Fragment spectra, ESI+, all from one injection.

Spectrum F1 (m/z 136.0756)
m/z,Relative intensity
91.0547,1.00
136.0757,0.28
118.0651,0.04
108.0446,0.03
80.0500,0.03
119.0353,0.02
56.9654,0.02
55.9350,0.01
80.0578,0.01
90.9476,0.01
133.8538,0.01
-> The ion is C8H10NO+. Class: Benzene and substituted derivatives. Estimated probability 1.00. tR 7.4 min.
Peak formulas, by exact mass: 91.0547 C7H7+ (CH3NO lost); 118.0651 C8H8N+ (H2O lost); 136.0757 precursor

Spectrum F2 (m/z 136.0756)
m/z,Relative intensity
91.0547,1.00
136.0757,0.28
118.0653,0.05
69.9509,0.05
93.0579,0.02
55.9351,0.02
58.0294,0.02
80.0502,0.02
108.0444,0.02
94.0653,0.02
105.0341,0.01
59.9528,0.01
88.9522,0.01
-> The ion is C8H10NO+. Class: Benzene and substituted derivatives. Estimated probability 1.00. tR 6.9 min.
Peak formulas, by exact mass: 91.0547 C7H7+ (CH3NO lost); 118.0653 C8H8N+ (H2O lost); 136.0757 precursor

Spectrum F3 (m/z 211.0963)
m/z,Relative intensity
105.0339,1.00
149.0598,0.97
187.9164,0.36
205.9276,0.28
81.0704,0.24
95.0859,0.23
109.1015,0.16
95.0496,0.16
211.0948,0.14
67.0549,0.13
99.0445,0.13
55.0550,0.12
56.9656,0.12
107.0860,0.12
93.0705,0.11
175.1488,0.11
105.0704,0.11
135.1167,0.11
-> C11H15O4+; most likely C11H14O4 as [M+H]+. No structure assigned. Estimated probability 0.99. tR 6.8 min.
Peak formulas, by exact mass: 55.0550 C4H7+; 67.0549 C5H7+; 81.0704 C6H9+; 93.0705 C7H9+; 95.0496 C6H7O+; 95.0859 C7H11+; 99.0445 C5H7O2+; 105.0339 C7H5O+; 105.0704 C8H9+; 107.0860 C8H11+; 109.1015 C8H13+; 149.0598 C9H9O2+ (C2H6O2 lost); 211.0948 precursor
Ranked candidates for C11H14O4 [M+H]+: 2-(2-Hydroxyethoxy)ethyl benzoate, O=C(OCCOCCO)c1ccccc1: 43%; other: 57%

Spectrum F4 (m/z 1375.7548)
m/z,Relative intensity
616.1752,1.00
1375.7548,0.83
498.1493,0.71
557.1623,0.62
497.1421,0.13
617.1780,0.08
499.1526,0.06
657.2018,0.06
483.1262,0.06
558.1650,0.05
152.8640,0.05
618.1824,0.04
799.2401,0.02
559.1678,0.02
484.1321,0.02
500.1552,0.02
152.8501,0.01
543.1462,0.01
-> No annotation. tR 5.6 min.

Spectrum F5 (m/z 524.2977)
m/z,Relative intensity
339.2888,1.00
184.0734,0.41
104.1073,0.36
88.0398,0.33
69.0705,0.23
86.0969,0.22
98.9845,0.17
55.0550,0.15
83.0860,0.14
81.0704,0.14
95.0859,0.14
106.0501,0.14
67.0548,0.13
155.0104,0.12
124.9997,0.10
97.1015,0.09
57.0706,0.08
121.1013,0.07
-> [M+H]+ of LPS 18:1, C24H46NO9P. Estimated probability 0.95. tR 5.7 min.
Peak formulas, by exact mass: 55.0550 C4H7+; 57.0706 C4H9+; 67.0548 C5H7+; 69.0705 C5H9+; 81.0704 C6H9+; 83.0860 C6H11+; 86.0969 C5H12N+; 88.0398 C3H6NO2+; 95.0859 C7H11+; 97.1015 C7H13+; 98.9845 H4O4P+; 104.1073 C5H14NO+; 106.0501 C3H8NO3+; 121.1013 C9H13+; 124.9997 C2H6O4P+; 155.0104 C3H8O5P+; 184.0734 C5H15NO4P+; 339.2888 C21H39O3+

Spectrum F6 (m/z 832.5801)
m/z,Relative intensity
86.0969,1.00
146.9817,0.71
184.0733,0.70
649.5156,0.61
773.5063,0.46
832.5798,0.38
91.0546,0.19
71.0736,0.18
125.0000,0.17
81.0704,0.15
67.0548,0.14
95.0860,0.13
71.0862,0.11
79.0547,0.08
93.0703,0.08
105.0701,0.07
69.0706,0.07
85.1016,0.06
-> Ion formula probably C46H84NNaO8P+. Class: Glycerophospholipids. Estimated probability 0.57. tR 5.5 min.
Peak formulas, by exact mass: 67.0548 C5H7+; 69.0706 C5H9+; 71.0862 C5H11+; 79.0547 C6H7+; 81.0704 C6H9+; 85.1016 C6H13+; 86.0969 C5H12N+; 91.0546 C7H7+; 93.0703 C7H9+; 95.0860 C7H11+; 105.0701 C8H9+; 146.9817 C2H5NaO4P+; 832.5798 precursor

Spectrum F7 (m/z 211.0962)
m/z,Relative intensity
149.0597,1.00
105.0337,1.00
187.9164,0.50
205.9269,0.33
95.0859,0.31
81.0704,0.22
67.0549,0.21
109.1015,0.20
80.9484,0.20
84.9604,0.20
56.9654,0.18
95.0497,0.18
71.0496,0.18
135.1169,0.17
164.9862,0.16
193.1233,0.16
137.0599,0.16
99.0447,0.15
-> The ion is C11H15O4+. Estimated probability 0.97. tR 6.4 min.
Peak formulas, by exact mass: 67.0549 C5H7+; 71.0496 C4H7O+; 81.0704 C6H9+; 95.0497 C6H7O+; 95.0859 C7H11+; 99.0447 C5H7O2+; 105.0337 C7H5O+; 109.1015 C8H13+; 137.0599 C8H9O2+ (C3H6O2 lost); 149.0597 C9H9O2+ (C2H6O2 lost)
Ranked candidates for C11H14O4 [M+H]+: 2-(2-Hydroxyethoxy)ethyl benzoate, O=C(OCCOCCO)c1ccccc1: 40%; C=CC1CCC2OC(=O)CC(=O)OC2C1: 4%; dimethyl non-2-en-4-ynedioate, COC(=O)C=CC#CCCCC(=O)OC: 3%; other: 53%

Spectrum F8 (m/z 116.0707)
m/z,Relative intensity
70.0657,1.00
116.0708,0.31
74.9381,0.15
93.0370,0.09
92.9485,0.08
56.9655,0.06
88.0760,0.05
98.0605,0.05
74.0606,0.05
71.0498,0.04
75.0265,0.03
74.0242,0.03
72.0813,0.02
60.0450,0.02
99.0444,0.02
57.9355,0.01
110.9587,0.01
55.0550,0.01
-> C5H10NO2+; most likely C5H9NO2 as [M+H]+. No structure assigned. Estimated probability 0.92. tR 7.1 min.
Peak formulas, by exact mass: 70.0657 C4H8N+ (CH2O2 lost); 74.0606 C3H8NO+ (C2H2O lost); 88.0760 C4H10NO+ (CO lost); 98.0605 C5H8NO+ (H2O lost); 116.0708 precursor
Ranked candidates for C5H9NO2 [M+H]+: Proline, O=C(O)C1CCCN1: 47%; other: 53%

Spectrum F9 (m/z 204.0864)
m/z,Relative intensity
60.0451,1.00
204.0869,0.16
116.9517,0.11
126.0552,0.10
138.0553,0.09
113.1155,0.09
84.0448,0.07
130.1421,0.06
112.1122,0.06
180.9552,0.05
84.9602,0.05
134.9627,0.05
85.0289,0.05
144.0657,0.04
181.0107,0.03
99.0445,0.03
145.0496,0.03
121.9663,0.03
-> The ion is C8H14NO5+. Estimated probability 0.99. tR 6.5 min.
Peak formulas, by exact mass: 60.0451 C2H6NO+; 84.0448 C4H6NO+; 85.0289 C4H5O2+; 126.0552 C6H8NO2+ (C2H6O3 lost); 138.0553 C7H8NO2+ (CH6O3 lost); 144.0657 C6H10NO3+ (C2H4O2 lost); 204.0869 precursor
Ranked candidates: N-Acetyl-glucopyranosylamine, CC(=O)NC1OC(CO)C(O)C(O)C1O as [M+H-H2O]+: 8%; CC1=NC2C(O1)OC(CO)C(O)C2O as [M+H]+: 3%; CC(=O)NC1C2OCC(O2)C(O)C1O as [M+H]+: 3%; other: 86%

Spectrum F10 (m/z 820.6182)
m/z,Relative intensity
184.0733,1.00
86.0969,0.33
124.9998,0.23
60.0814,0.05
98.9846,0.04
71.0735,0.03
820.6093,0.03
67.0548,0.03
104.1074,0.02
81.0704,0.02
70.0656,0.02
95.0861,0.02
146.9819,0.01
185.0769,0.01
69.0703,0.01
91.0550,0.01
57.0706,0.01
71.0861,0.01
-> Level 3: PC O-40:6 | C48H86NO7P | [M+H]+. tR 5.6 min.
Peak formulas, by exact mass: 60.0814 C3H10N+; 86.0969 C5H12N+; 124.9998 C2H6O4P+; 184.0733 C5H15NO4P+

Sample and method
Acquired on: Q Exactive Plus
Study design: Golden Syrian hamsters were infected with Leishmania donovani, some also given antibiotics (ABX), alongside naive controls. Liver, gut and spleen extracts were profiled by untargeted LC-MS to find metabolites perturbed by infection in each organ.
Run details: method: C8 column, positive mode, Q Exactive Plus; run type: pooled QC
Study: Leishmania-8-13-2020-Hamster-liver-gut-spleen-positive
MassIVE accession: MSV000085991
